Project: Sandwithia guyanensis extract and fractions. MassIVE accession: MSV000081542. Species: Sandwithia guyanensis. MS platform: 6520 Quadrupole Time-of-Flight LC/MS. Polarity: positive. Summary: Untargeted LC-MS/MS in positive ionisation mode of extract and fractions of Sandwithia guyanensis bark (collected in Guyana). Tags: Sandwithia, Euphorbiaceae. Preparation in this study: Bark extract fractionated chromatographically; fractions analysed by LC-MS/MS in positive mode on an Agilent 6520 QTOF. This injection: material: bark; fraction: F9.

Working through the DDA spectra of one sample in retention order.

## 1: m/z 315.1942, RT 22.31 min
51.0232,493(C4H3+) 105.0313,511 107.0862,721(C8H11+) 109.0655,811(C7H9O+) 119.0864,647(C9H11+ loss of C11H16O3) 121.1002,999(C9H13+ loss of C11H14O3) 128.0603,486 157.1005,704(C12H13+ loss of C8H14O3) 213.1651,473 217.1187,493
Annotation: Ion formula C20H27O3+; adduct and structure open. Confidence 0.99.
Ranked candidates: 4-Oxoretinoic acid, CC(C=CC1=C(C)C(=O)CCC1(C)C)=CC=CC(C)=CC(=O)O as [M+H]+, p=0.09; dihydroxyretinoate, CC(C=CC1=C(C)C(O)CCC1(C)CO)=CC=CC(C)=CC(=O)O as [M+H-H2O]+, p=0.06; other, p=0.85

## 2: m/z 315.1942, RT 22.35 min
55.0542,684(C4H7+) 57.0332,999(C3H5O+) 69.0325,351 69.0700,423(C5H9+) 81.0693,429(C6H9+) 109.1028,431 119.0858,468(C9H11+ loss of C11H16O3) 133.1008,504(C10H13+ loss of C10H14O3) 137.0953,469(C9H13O+ loss of C11H14O2) 198.1046,365(C14H14O+•)
Annotation: Ion formula C20H27O3+; adduct and structure open. Confidence 0.99.
Ranked candidates for C20H26O3 [M+H]+: 4-Oxoretinoic acid, CC(C=CC1=C(C)C(=O)CCC1(C)C)=CC=CC(C)=CC(=O)O, p=0.06; 19-Oxo-all-trans-retinoic acid, CC(C=CC=C(C=O)C=CC1=C(C)CCCC1(C)C)=CC(=O)O, p=0.04; other, p=0.90

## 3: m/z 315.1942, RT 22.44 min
69.0690,382(C5H9+) 93.0707,999(C7H9+) 107.0485,307(C7H7O+) 129.0702,364(C10H9+ loss of C10H18O3) 142.0780,269(C11H10+•) 146.0724,346(C10H10O+•) 205.0841,365 212.1197,368(C15H16O+•) 226.0976,273 226.1359,259(C16H18O+•)
Annotation: Ion formula C20H27O3+; adduct and structure open. Confidence 0.98.
Ranked candidates for C20H26O3 [M+H]+: C#CC1(O)CCC2C3CCC4=CC(=O)CCC4(O)C3CCC21C, p=0.20; C#CC1(O)CCC2C3CC(O)C4=CC(=O)CCC4C3CCC21C, p=0.14; other, p=0.66

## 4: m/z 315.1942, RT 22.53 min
69.0706,999(C5H9+) 95.0858,410(C7H11+) 157.1021,630(C12H13+ loss of C8H14O3) 171.0778,686 199.0727,366 217.1201,392 225.1283,445(C16H17O+ loss of C4H10O2) 229.1582,432(C16H21O+ loss of C4H6O2) 240.1396,336 245.1898,409(C17H25O+ loss of C3H2O2)
Annotation: Ion formula C20H27O3+; adduct and structure open. Confidence 0.98.
Ranked candidates for C20H26O3 [M+H]+: Jolkinolide A, CC1=C2C(=CC3C4(C)CCCC(C)(C)C4CCC34OC24)OC1=O, p=0.15; 8-hydroxy-12-oxoabieta-9(11),13-dien-20-oic 8,20-lactone, CC(C)C1=CC23CCC4C(C)(C)CCCC4(C(=O)O2)C3=CC1=O, p=0.04; other, p=0.81

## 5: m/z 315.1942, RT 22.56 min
95.0838,405 97.0655,579(C6H9O+) 103.0536,459(C8H7+) 111.0435,419(C6H7O2+) 133.1020,999(C10H13+ loss of C10H14O3) 137.0578,379 143.0835,430 161.0933,431 171.0802,433(C12H11O+ loss of C8H16O2) 199.1488,443(C15H19+ loss of C5H8O3)
Annotation: Ion formula C20H27O3+; adduct and structure open. Confidence 1.00.
Ranked candidates for C20H26O3 [M+H]+: Jatrophatrione, CC1=CC2=CC(C)CC2C(=O)C2(C)C(=O)CC(C)(C)C2CC1=O, p=0.13; CC12CC(=O)C3C(CCC4=CC(=O)CCC43C)C1CCCC2=O, p=0.04; CC1CC2=CC(=O)CCC2(C)C2C(=O)CC3(C)C(=O)CCC3C12, p=0.03; other, p=0.80

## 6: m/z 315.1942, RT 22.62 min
81.0696,999(C6H9+) 95.0836,376 97.0639,312(C6H9O+) 107.0835,314 125.0597,508(C7H9O2+ loss of C13H18O) 128.0627,379(C10H8+•) 143.0831,319 171.1148,289 199.0749,306(C13H11O2+ loss of C7H16O) 200.1197,371(C14H16O+•)
Annotation: Ion formula C20H27O3+; adduct and structure open. Confidence 0.96.

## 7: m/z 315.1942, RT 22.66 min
53.0383,795(C4H5+) 83.0470,701 106.0777,801(C8H10+•) 117.0691,860(C9H9+ loss of C11H18O3) 121.0648,679(C8H9O+ loss of C12H18O2) 157.1005,854(C12H13+ loss of C8H14O3) 171.1161,999(C13H15+ loss of C7H12O3) 189.1275,927(C13H17O+ loss of C7H10O2) 213.1259,773 269.1889,842(C19H25O+ loss of CH2O2)
Annotation: Ion formula C20H27O3+; adduct and structure open. Confidence 0.99.

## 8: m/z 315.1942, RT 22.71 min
69.0703,999(C5H9+) 83.0869,257 93.0694,299(C7H9+) 105.0721,391 141.0814,343 149.0599,247(C9H9O2+ loss of C11H18O) 169.1000,427 177.0915,304(C11H13O2+ loss of C9H14O) 203.1061,392(C13H15O2+ loss of C7H12O) 223.1088,271
Annotation: Ion formula C20H27O3+; adduct and structure open. Confidence 0.98.

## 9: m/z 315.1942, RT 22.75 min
57.0694,527(C4H9+) 67.0535,494(C5H7+) 69.0702,552(C5H9+) 81.0704,999(C6H9+) 105.0705,705(C8H9+) 109.1011,402(C8H13+) 121.0647,441(C8H9O+ loss of C12H18O2) 130.0727,545 184.0872,376 229.1176,548
Annotation: Ion formula C20H27O3+; adduct and structure open. Confidence 0.98.
Ranked candidates for C20H26O3 [M+H]+: Jolkinolide A, CC1=C2C(=CC3C4(C)CCCC(C)(C)C4CCC34OC24)OC1=O, p=0.13; other, p=0.87

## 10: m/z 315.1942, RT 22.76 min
55.0537,605(C4H7+) 67.0545,599(C5H7+) 79.0523,575 129.0695,680(C10H9+ loss of C10H18O3) 141.0694,999(C11H9+ loss of C9H18O3) 145.1018,709(C11H13+ loss of C9H14O3) 166.0786,644(C13H10+•) 199.1119,828(C14H15O+ loss of C6H12O2) 213.1241,713 236.1542,582
Annotation: Ion formula C20H27O3+; adduct and structure open. Confidence 0.97.

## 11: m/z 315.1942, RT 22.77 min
83.0487,831(C5H7O+) 95.0496,449(C6H7O+) 105.0698,913(C8H9+) 105.0804,522 137.0945,454 167.0842,847 171.0799,459(C12H11O+ loss of C8H16O2) 213.1283,999(C15H17O+ loss of C5H10O2) 259.1673,522 273.1447,498
Annotation: Ion formula C20H27O3+; adduct and structure open. Confidence 0.98.

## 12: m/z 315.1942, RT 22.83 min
69.0693,999(C5H9+) 107.0850,702(C8H11+) 119.0860,547(C9H11+ loss of C11H16O3) 143.0839,375 171.1165,873(C13H15+ loss of C7H12O3) 198.1072,296 199.1128,430 201.0878,305 210.1388,307 297.1823,539
Annotation: Ion formula C20H27O3+; adduct and structure open. Confidence 0.99.

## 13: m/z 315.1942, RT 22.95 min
44.0119,841 69.0714,861 81.0705,781(C6H9+) 91.0531,917 97.0650,999(C6H9O+) 119.0858,842(C9H11+ loss of C11H16O3) 173.0961,837(C12H13O+ loss of C8H14O2) 181.1007,914(C14H13+ loss of C6H14O3) 185.1320,988(C14H17+ loss of C6H10O3) 196.1259,879
Annotation: Ion formula C20H27O3+; adduct and structure open. Confidence 0.98.

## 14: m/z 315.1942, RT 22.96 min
55.0540,999(C4H7+) 69.0325,468 79.0552,353(C6H7+) 81.0704,598(C6H9+) 107.0844,518 131.0872,396 173.0954,440(C12H13O+ loss of C8H14O2) 181.1015,477(C14H13+ loss of C6H14O3) 187.0749,333(C12H11O2+ loss of C8H16O) 187.1105,380
Annotation: Ion formula C20H27O3+; adduct and structure open. Confidence 0.97.
Ranked candidates for C20H26O3 [M+H]+: Jolkinolide A, CC1=C2C(=CC3C4(C)CCCC(C)(C)C4CCC34OC24)OC1=O, p=0.18; C=C(C)C(=O)OC1CCC(c2ccc(C)cc2OC=CC)CC1, p=0.03; other, p=0.79

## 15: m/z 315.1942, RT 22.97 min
55.0527,461 69.0701,999(C5H9+) 77.0390,448(C6H5+) 79.0552,956(C6H7+) 130.0768,391(C10H10+•) 137.0587,385 154.0780,491(C12H10+•) 157.1029,420 168.0552,461 223.1120,474
Annotation: Ion formula C20H27O3+; adduct and structure open. Confidence 0.96.
